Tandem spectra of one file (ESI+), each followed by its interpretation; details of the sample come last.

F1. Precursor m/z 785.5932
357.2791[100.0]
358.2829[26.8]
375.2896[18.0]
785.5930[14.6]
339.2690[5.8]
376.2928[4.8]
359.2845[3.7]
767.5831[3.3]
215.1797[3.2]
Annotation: Composition C48H81O8+; not identified further. RT 322 s.

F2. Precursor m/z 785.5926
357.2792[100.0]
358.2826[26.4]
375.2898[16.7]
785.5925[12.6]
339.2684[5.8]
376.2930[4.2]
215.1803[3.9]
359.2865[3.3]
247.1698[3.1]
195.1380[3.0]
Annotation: Composition C48H81O8+; not identified further. RT 323 s.

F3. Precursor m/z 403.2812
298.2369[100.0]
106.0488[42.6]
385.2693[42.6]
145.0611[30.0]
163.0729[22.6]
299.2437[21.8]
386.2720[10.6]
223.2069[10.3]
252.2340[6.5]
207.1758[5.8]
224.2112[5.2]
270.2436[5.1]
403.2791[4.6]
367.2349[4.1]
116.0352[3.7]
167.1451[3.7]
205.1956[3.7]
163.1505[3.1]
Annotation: C20H39N2O6+; most likely C20H38N2O6 as [M+H]+. No structure assigned. Class: Carboxylic acids and derivatives. RT 321 s.
Ranked candidates for C20H38N2O6 [M+H]+: 0.09 CCCCCCCCCCCCC(O)CC(=O)NCC(=O)NC(CO)C(=O)O (in silico) | 0.04 CC(C)CCCCCCCCCC(O)CC(=O)NCC(=O)NC(CO)C(=O)O (in silico) | 0.87 none of these

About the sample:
Source: Homo sapiens
Acquired on: maXis impact HD
Study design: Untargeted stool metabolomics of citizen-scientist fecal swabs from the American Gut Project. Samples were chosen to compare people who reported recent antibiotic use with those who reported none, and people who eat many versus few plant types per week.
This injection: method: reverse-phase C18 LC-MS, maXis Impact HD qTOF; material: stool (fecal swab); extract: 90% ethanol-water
Data set: American Gut Phase 1 - Metabolomics
Repository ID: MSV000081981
